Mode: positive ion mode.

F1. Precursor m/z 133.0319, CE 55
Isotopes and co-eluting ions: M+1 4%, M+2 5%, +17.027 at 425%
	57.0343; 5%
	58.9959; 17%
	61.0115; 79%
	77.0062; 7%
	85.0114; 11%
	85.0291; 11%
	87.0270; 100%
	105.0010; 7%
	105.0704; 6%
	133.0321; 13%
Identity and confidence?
The ion is C5H9O2S+. Likely class: Lactones. Retention time: 9.2 min.
Peaks: 57.0343 C3H5O+ (C2H4OS lost) | 58.9959 C2H3S+ (C3H6O2 lost) | 61.0115 C2H5S+ (C3H4O2 lost) | 77.0062 C2H5OS+ (C3H4O lost) | 85.0114 C4H5S+ (CH4O2 lost) | 85.0291 C4H5O2+ (CH4S lost) | 87.0270 C4H7S+ (CH2O2 lost) | 105.0010 C3H5O2S+ (C2H4 lost) | 133.0321 C5H9O2S+ (precursor)

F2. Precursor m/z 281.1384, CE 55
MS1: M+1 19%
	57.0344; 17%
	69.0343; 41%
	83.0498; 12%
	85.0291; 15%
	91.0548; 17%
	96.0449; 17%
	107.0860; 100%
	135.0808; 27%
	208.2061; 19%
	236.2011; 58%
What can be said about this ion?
The ion is C15H21O5+. Retention time: 9.2 min.
Peaks: 57.0344 C3H5O+ | 69.0343 C4H5O+ | 83.0498 C5H7O+ (C10H14O4 lost) | 85.0291 C4H5O2+ (C11H16O3 lost) | 91.0548 C7H7+ (C8H14O5 lost) | 107.0860 C8H11+ (C7H10O5 lost) | 135.0808 C9H11O+ (C6H10O4 lost)

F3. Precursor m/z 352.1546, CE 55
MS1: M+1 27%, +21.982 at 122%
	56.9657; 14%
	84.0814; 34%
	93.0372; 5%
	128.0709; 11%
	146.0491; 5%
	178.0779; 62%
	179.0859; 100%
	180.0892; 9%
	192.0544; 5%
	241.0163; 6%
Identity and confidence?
The ion is C21H22NO4+. Likely class: Fluorenes. Retention time: 9.2 min.
Peaks: 84.0814 C5H10N+ | 128.0709 C6H10NO2+ | 178.0779 C14H10+• | 179.0859 C14H11+ (C7H11NO4 lost)

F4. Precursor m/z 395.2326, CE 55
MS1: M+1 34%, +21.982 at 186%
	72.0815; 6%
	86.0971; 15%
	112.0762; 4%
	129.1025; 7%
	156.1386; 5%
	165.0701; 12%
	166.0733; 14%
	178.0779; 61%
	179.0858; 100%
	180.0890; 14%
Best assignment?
The ion is C24H31N2O3+. Likely class: Fluorenes. Retention time: 9.3 min.
Peaks: 72.0815 C4H10N+ | 86.0971 C5H12N+ | 129.1025 C6H13N2O+ | 156.1386 C9H18NO+ | 165.0701 C13H9+ | 178.0779 C14H10+• | 179.0858 C14H11+

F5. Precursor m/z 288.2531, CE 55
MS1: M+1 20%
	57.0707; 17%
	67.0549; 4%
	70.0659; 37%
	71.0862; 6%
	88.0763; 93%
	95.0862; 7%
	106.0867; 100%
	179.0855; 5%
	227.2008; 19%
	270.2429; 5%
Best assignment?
[M+H]+ of Lauryl diethanolamide (C16H33NO3); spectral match. CCCCCCCCCCCC(=O)N(CCO)CCO Branching and double-bond position are not determined by this spectrum. (Lipids and lipid-like molecules > Fatty Acyls). Retention time: 9.4 min.
Peaks: 57.0707 C4H9+ | 67.0549 C5H7+ | 70.0659 C4H8N+ | 71.0862 C5H11+ | 88.0763 C4H10NO+ | 95.0862 C7H11+ (C9H23NO3 lost) | 106.0867 C4H12NO2+ (C12H22O lost) | 227.2008 C14H27O2+ (C2H7NO lost)

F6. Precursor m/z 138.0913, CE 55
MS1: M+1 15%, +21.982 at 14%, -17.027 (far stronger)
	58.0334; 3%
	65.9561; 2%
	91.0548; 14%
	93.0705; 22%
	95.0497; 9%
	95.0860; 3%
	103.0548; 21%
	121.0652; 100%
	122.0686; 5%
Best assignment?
The ion is C8H12NO+. Likely class: Benzene and substituted derivatives. Retention time: 9.4 min.
Peaks: 91.0548 C7H7+ (CH5NO lost) | 93.0705 C7H9+ (CH3NO lost) | 95.0497 C6H7O+ (C2H5N lost) | 103.0548 C8H7+ (H2O + NH3 lost) | 121.0652 C8H9O+ (NH3 lost)

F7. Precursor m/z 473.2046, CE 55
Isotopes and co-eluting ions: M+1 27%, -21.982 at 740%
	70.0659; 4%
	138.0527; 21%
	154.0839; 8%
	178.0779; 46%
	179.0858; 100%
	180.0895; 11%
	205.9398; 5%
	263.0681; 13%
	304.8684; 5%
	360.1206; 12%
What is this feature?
C26H30N2NaO5+; most likely C26H30N2O5 as [M+Na]+. No structure assigned. Retention time: 9.4 min.
Structure candidates for C26H30N2O5 [M+Na]+, most likely first: CCC(C)C(NC(=O)OCC1c2ccccc2-c2ccccc21)C(=O)N1CCCC1C(=O)O (6%) | CC(C)CC(NC(=O)C1CCCN1C(=O)OCC1c2ccccc2-c2ccccc21)C(=O)O (6%) | CC(C)CC(NC(=O)OCC1c2ccccc2-c2ccccc21)C(=O)N1CCCC1C(=O)O (5%) | CC(C)(C)N(CC(=O)O)C(=O)C1(NC(=O)OCC2c3ccccc3-c3ccccc32)CCC1 (4%) | none of these (79%)
Peaks: 70.0659 C4H8N+ | 138.0527 C5H9NNaO2+ | 154.0839 C6H13NNaO2+ | 178.0779 C14H10+• | 179.0858 C14H11+ | 263.0681 C12H11N2O5+

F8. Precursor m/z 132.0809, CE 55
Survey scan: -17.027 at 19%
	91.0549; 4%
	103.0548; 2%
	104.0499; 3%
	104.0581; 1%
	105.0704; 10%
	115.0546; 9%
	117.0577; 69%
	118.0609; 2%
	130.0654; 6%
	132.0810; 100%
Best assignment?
The ion is C9H10N+. May be an in-source fragment. Retention time: 9.4 min.
Peaks: 91.0549 C7H7+ (C2H3N lost) | 105.0704 C8H9+ (HCN lost) | 115.0546 C9H7+ (NH3 lost) | 117.0577 C8H7N+• | 132.0810 C9H10N+ (precursor)

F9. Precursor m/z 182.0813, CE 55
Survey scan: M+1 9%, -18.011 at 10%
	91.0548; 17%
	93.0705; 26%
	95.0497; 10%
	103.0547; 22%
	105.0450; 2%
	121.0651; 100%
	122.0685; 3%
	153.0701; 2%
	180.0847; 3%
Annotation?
The ion is C9H12NO3+. Retention time: 9.4 min.
Peaks: 91.0548 C7H7+ (C2H5NO3 lost) | 93.0705 C7H9+ (C2H3NO3 lost) | 95.0497 C6H7O+ (C3H5NO2 lost) | 103.0547 C8H7+ (CH5NO3 lost) | 121.0651 C8H9O+ (CH3NO2 lost)

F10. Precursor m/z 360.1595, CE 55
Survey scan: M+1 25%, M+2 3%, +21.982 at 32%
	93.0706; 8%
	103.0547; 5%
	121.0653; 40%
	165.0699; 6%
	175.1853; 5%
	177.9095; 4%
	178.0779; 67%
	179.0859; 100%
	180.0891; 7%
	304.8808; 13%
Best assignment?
The ion is C23H22NO3+. Likely class: Fluorenes. Retention time: 9.5 min.
Peaks: 93.0706 C7H9+ | 103.0547 C8H7+ | 121.0653 C8H9O+ | 165.0699 C13H9+ (C10H13NO3 lost) | 178.0779 C14H10+• | 179.0859 C14H11+ (C9H11NO3 lost)

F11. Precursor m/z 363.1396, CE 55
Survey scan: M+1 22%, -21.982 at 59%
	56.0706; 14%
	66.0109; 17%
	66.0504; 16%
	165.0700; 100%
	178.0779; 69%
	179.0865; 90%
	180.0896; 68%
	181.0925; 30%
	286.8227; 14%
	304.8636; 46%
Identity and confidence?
Unassigned. Retention time: 9.5 min.

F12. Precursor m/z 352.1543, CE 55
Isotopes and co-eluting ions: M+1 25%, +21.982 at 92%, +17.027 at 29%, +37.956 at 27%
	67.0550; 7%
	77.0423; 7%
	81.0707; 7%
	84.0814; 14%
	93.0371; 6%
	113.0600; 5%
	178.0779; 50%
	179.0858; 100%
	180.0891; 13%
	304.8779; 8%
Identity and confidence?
The ion is C21H22NO4+. Likely class: Fluorenes. Retention time: 9.6 min.
Peaks: 67.0550 C5H7+ | 81.0707 C6H9+ | 84.0814 C5H10N+ | 113.0600 C6H9O2+ | 178.0779 C14H10+• | 179.0858 C14H11+ (C7H11NO4 lost)

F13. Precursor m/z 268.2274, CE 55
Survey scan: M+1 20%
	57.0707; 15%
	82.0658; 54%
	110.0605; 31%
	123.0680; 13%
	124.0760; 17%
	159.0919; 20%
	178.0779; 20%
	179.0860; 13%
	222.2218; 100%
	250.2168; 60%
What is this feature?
The ion is C16H30NO2+. Retention time: 9.6 min.
Peaks: 57.0707 C4H9+ | 82.0658 C5H8N+ (C11H22O2 lost) | 110.0605 C6H8NO+ (C10H22O lost) | 123.0680 C7H9NO+• | 124.0760 C7H10NO+ (C9H20O lost) | 222.2218 C15H28N+ (CH2O2 lost)

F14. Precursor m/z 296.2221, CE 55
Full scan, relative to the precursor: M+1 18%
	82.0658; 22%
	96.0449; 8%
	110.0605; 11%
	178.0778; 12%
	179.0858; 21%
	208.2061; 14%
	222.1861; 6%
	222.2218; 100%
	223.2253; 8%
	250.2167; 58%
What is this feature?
The ion is C17H30NO3+. Retention time: 9.6 min.
Peaks: 82.0658 C5H8N+ | 96.0449 C5H6NO+ | 110.0605 C6H8NO+ (C11H22O2 lost) | 208.2061 C14H26N+ (C3H4O3 lost) | 222.1861 C14H24NO+ (C3H6O2 lost) | 222.2218 C15H28N+ (C2H2O3 lost)

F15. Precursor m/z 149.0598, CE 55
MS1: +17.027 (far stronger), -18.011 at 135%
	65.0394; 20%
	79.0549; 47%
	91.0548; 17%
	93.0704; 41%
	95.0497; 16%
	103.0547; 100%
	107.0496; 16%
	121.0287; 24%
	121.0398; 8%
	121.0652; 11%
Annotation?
The ion is C9H9O2+. Retention time: 9.7 min.
Peaks: 65.0394 C5H5+ (C4H4O2 lost) | 79.0549 C6H7+ (C3H2O2 lost) | 91.0548 C7H7+ (C2H2O2 lost) | 93.0704 C7H9+ (C2O2 lost) | 95.0497 C6H7O+ (C3H2O lost) | 103.0547 C8H7+ (CH2O2 lost) | 107.0496 C7H7O+ (C2H2O lost) | 121.0287 C7H5O2+ (C2H4 lost) | 121.0652 C8H9O+ (CO lost)

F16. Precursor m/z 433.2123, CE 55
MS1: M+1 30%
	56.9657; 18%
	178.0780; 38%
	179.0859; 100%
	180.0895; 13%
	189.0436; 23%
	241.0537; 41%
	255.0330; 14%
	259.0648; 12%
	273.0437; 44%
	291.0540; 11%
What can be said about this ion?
The ion is C26H29N2O4+. Another ion of the same compound would help confirm this. Retention time: 9.7 min.
Peaks: 178.0780 C14H10+• | 179.0859 C14H11+ | 189.0436 C10H7NO3+• | 259.0648 C17H9NO2+• | 291.0540 C17H9NO4+•

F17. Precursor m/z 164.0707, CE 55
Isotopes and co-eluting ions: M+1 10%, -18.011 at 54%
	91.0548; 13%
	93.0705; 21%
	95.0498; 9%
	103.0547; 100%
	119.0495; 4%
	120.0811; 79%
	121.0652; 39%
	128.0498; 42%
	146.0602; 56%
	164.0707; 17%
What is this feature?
The ion is C9H10NO2+. Retention time: 9.7 min.
Structure candidates for C9H9NO2 [M+H]+, most likely first: 4-phenyl-1,3-oxazolidin-2-one, O=C1NC(c2ccccc2)CO1 (49%) | 2-isocyanato-2-phenylethanol, O=C=NC(CO)c1ccccc1 (4%) | 5-phenyl-1,3-oxazolidin-2-one, O=C1NCC(c2ccccc2)O1 (3%) | none of these (44%)
Peaks: 91.0548 C7H7+ (C2H3NO2 lost) | 93.0705 C7H9+ (C2HNO2 lost) | 95.0498 C6H7O+ (C3H3NO lost) | 103.0547 C8H7+ (CH3NO2 lost) | 119.0495 C8H7O+ (CH3NO lost) | 120.0811 C8H10N+ (CO2 lost) | 121.0652 C8H9O+ (HNCO lost) | 128.0498 C9H6N+ (2 H2O lost) | 146.0602 C9H8NO+ (H2O lost) | 164.0707 C9H10NO2+ (precursor)

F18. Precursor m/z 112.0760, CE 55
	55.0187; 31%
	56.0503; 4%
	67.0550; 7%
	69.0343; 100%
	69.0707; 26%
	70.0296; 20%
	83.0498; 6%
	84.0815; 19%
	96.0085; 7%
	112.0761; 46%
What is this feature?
The ion is C6H10NO+. Retention time: 9.7 min.
Structure candidates for C6H9NO [M+H]+, most likely first: N-Vinyl-2-pyrrolidone, C=CN1CCCC1=O (12%) | none of these (88%)
Peaks: 55.0187 C3H3O+ (C3H7N lost) | 56.0503 C3H6N+ (C3H4O lost) | 67.0550 C5H7+ (CH3NO lost) | 69.0343 C4H5O+ (C2H5N lost) | 69.0707 C5H9+ (HNCO lost) | 70.0296 C3H4NO+ (C3H6 lost) | 83.0498 C5H7O+ (CH3N lost) | 84.0815 C5H10N+ (CO lost) | 112.0761 C6H10NO+ (precursor)

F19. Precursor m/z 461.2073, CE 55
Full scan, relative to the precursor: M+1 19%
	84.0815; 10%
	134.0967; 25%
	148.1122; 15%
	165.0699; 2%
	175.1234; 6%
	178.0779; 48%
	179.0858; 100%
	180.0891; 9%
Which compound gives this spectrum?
The ion is C27H29N2O5+. Likely class: Fluorenes. Retention time: 9.7 min.
Peaks: 84.0815 C5H10N+ | 134.0967 C9H12N+ | 148.1122 C10H14N+ | 175.1234 C11H15N2+ | 178.0779 C14H10+• | 179.0858 C14H11+

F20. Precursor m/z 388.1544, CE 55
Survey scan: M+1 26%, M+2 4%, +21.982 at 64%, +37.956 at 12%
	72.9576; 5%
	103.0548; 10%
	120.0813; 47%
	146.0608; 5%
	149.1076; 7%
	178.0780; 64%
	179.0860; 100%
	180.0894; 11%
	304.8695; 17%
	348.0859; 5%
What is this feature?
C24H22NO4+; most likely C24H21NO4 as [M+H]+. No structure assigned. Retention time: 9.8 min.
Structure candidates for C24H21NO4 [M+H]+, most likely first: Fmoc-phenylalanine, O=C(NC(Cc1ccccc1)C(=O)O)OCC1c2ccccc2-c2ccccc21 (50%) | CN(C(=O)OCC1c2ccccc2-c2ccccc21)C(C(=O)O)c1ccccc1 (5%) | O=C(NCC(C(=O)O)c1ccccc1)OCC1c2ccccc2-c2ccccc21 (5%) | none of these (40%)
Peaks: 103.0548 C8H7+ | 120.0813 C8H10N+ | 146.0608 C9H8NO+ | 178.0780 C14H10+• | 179.0860 C14H11+

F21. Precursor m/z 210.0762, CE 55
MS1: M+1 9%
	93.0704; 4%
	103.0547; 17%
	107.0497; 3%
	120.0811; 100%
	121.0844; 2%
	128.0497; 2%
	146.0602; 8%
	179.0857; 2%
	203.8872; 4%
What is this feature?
The ion is C10H12NO4+. Likely class: Carboxylic acids and derivatives. Retention time: 9.8 min.
Peaks: 103.0547 C8H7+ (C2H5NO4 lost) | 120.0811 C8H10N+ (C2H2O4 lost) | 146.0602 C9H8NO+ (CH2O2 + H2O lost)

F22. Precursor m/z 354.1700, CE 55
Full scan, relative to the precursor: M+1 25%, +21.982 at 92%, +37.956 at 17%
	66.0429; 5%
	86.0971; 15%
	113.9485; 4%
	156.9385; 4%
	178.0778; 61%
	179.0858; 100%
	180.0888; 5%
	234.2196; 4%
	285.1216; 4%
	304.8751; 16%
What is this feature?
The ion is C21H24NO4+. Another ion of the same compound would help confirm this. Retention time: 9.8 min.
Peaks: 86.0971 C5H12N+ | 178.0778 C14H10+• | 179.0858 C14H11+ (C7H13NO4 lost)

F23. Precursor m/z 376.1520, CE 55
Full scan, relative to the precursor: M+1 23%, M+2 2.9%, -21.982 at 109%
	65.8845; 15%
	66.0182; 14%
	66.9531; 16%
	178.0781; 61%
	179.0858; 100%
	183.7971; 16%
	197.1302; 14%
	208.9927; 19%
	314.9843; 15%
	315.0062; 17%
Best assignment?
The ion is C21H23NNaO4+. Another ion of the same compound would help confirm this. Retention time: 9.8 min.
Peaks: 178.0781 C14H10+• | 179.0858 C14H11+ (C7H12NNaO4 lost)

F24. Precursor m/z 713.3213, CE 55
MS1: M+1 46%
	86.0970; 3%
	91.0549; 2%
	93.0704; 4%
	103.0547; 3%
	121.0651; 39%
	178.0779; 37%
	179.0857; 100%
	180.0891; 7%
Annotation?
Unassigned. Retention time: 9.8 min.

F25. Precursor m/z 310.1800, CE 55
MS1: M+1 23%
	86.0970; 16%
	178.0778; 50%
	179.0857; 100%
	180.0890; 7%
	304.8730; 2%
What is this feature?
The ion is C20H24NO2+. Retention time: 9.8 min.
Peaks: 86.0970 C5H12N+ | 178.0778 C14H10+• | 179.0857 C14H11+ (C6H13NO2 lost)

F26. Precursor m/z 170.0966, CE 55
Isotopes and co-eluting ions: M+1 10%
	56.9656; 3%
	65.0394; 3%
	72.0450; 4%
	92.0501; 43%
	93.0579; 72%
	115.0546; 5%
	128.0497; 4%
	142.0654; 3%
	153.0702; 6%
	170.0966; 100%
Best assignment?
The ion is C12H12N+. Likely class: Benzene and substituted derivatives. Retention time: 9.9 min.
Peaks: 65.0394 C5H5+ (C7H7N lost) | 92.0501 C6H6N+ (C6H6 lost) | 93.0579 C6H7N+• | 115.0546 C9H7+ (C3H5N lost) | 128.0497 C9H6N+ (C3H6 lost) | 142.0654 C10H8N+ (C2H4 lost) | 153.0702 C12H9+ (NH3 lost) | 170.0966 C12H12N+ (precursor)

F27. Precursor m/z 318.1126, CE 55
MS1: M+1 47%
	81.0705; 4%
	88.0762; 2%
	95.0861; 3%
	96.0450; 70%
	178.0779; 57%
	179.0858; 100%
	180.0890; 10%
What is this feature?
C20H16NO3+; most likely C20H15NO3 as [M+H]+. No structure assigned. Likely class: Fluorenes. Retention time: 9.9 min.
Peaks: 96.0450 C5H6NO+ | 178.0779 C14H10+• | 179.0858 C14H11+ (C6H5NO3 lost)

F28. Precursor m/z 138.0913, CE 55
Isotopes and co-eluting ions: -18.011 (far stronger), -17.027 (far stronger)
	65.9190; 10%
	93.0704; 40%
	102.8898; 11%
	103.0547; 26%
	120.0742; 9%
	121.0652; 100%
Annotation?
The ion is C8H12NO+. Likely class: Benzene and substituted derivatives. Retention time: 10.0 min.
Peaks: 93.0704 C7H9+ (CH3NO lost) | 103.0547 C8H7+ (H2O + NH3 lost) | 121.0652 C8H9O+ (NH3 lost)

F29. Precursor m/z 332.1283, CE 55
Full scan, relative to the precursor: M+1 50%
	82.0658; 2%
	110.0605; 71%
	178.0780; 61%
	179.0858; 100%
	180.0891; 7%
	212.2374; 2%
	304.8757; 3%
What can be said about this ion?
Best ion formula, uncertain: C21H18NO3+. Retention time: 10.0 min.
Peaks: 110.0605 C6H8NO+ | 178.0780 C14H10+• | 179.0858 C14H11+ (C7H7NO3 lost)

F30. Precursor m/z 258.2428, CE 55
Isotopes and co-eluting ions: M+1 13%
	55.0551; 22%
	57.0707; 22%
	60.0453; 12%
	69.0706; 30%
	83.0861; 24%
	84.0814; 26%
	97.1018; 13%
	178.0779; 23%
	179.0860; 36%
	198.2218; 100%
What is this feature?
C15H32NO2+; most likely C15H31NO2 as [M+H]+. No structure assigned. Retention time: 10.0 min.
Peaks: 55.0551 C4H7+ | 57.0707 C4H9+ | 60.0453 C2H6NO+ (C13H26O lost) | 69.0706 C5H9+ (C10H23NO2 lost) | 83.0861 C6H11+ (C9H21NO2 lost) | 84.0814 C5H10N+ (C10H22O2 lost) | 97.1018 C7H13+ (C8H19NO2 lost) | 198.2218 C13H28N+ (C2H4O2 lost)

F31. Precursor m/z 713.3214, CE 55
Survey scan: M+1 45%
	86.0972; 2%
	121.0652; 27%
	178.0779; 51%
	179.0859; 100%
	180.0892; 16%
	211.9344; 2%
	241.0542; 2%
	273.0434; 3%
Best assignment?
Unknown. Retention time: 10.1 min.

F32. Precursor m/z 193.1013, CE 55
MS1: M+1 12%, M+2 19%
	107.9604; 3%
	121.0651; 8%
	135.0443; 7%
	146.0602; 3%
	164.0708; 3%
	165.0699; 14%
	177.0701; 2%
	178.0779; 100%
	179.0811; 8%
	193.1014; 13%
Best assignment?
The ion is C15H13+. Retention time: 10.2 min.
Structure candidates for C15H14O [M+H-H2O]+, most likely first: 10-methyl-9,10-dihydroanthracen-9-ol, CC1c2ccccc2C(O)c2ccccc21 (9%) | p-Methoxystilbene, COc1ccc(C=Cc2ccccc2)cc1 (7%) | none of these (84%)
Peaks: 165.0699 C13H9+ (C2H4 lost) | 178.0779 C14H10+• | 193.1014 C15H13+ (precursor)

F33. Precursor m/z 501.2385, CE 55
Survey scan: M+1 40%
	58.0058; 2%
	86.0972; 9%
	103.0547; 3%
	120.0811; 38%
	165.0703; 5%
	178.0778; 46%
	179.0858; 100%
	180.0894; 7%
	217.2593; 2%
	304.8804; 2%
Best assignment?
The ion is C30H33N2O5+. Likely class: Carboxylic acids and derivatives. Retention time: 10.2 min.
Peaks: 86.0972 C5H12N+ | 120.0811 C8H10N+ | 165.0703 C13H9+ | 178.0778 C14H10+• | 179.0858 C14H11+

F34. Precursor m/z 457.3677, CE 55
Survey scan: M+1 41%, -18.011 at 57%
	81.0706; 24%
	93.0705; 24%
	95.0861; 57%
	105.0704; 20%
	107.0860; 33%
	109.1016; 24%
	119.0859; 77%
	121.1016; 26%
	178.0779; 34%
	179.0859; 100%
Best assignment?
The ion is C30H49O3+. Likely class: Prenol lipids. Retention time: 10.2 min.
Peaks: 81.0706 C6H9+ | 93.0705 C7H9+ | 95.0861 C7H11+ | 105.0704 C8H9+ | 107.0860 C8H11+ | 109.1016 C8H13+ | 119.0859 C9H11+ | 121.1016 C9H13+ | 178.0779 C14H10+• | 179.0859 C14H11+

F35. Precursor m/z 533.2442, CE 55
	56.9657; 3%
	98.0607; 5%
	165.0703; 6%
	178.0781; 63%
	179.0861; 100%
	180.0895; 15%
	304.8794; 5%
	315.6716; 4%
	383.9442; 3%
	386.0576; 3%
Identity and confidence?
C34H33N2O4+; most likely C34H32N2O4 as [M+H]+. No structure assigned. Retention time: 10.3 min.
Structure candidates for C34H32N2O4 [M+H]+, most likely first: O=C(NCCCCNC(=O)OCC1c2ccccc2-c2ccccc21)OCC1c2ccccc2-c2ccccc21 (in silico) (23%) | none of these (77%)
Peaks: 98.0607 C5H8NO+ | 165.0703 C13H9+ | 178.0781 C14H10+• | 179.0861 C14H11+

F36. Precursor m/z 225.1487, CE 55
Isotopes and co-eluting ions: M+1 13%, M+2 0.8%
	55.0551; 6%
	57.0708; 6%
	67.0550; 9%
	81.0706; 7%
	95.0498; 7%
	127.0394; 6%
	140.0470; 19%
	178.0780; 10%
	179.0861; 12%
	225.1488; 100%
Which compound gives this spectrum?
C13H21O3+; most likely C13H20O3 as [M+H]+. No structure assigned. Likely class: Pyrans. Retention time: 10.3 min.
Structure candidates for C13H20O3 [M+H]+, most likely first: 6-heptyl-4-methoxypyran-2-one, CCCCCCCc1cc(OC)cc(=O)o1 (18%) | 5-heptyl-4-hydroxy-3-methylpyran-2-one, CCCCCCCc1coc(=O)c(C)c1O (4%) | none of these (78%)
Peaks: 55.0551 C4H7+ (C9H14O3 lost) | 57.0708 C4H9+ (C9H12O3 lost) | 67.0550 C5H7+ (C8H14O3 lost) | 81.0706 C6H9+ (C7H12O3 lost) | 95.0498 C6H7O+ (C7H14O2 lost) | 127.0394 C6H7O3+ (C7H14 lost) | 140.0470 C7H8O3+• | 225.1488 C13H21O3+ (precursor)

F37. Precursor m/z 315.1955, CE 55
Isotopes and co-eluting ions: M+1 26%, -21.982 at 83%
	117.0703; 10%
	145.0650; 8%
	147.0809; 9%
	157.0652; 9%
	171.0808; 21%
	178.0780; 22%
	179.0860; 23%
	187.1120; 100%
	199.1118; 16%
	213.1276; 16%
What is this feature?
C20H27O3+; most likely C20H26O3 as [M+H]+. No structure assigned. Likely class: Prenol lipids. Retention time: 10.3 min.
Peaks: 117.0703 C9H9+ (C11H18O3 lost) | 145.0650 C10H9O+ (C10H18O2 lost) | 147.0809 C10H11O+ (C10H16O2 lost) | 157.0652 C11H9O+ (C9H18O2 lost) | 171.0808 C12H11O+ (C8H16O2 lost) | 187.1120 C13H15O+ (C7H12O2 lost) | 199.1118 C14H15O+ (C6H12O2 lost) | 213.1276 C15H17O+ (C5H10O2 lost)

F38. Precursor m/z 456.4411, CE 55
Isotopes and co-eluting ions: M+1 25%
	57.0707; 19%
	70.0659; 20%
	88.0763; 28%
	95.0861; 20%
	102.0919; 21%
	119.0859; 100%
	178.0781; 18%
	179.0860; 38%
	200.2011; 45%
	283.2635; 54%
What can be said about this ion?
The ion is C28H58NO3+. Retention time: 10.3 min.
Peaks: 57.0707 C4H9+ | 95.0861 C7H11+ | 119.0859 C9H11+ | 200.2011 C12H26NO+

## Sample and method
Source: Bacteroides fragilis
Instrument: Thermo Q-Exactive HF
Treatment: 13C-labelled inulin tracer
Time: 24 h
Strain: ATCC 25285
Method: Fmoc-derivatization-LC-HRMS
Material: microbial cells
Data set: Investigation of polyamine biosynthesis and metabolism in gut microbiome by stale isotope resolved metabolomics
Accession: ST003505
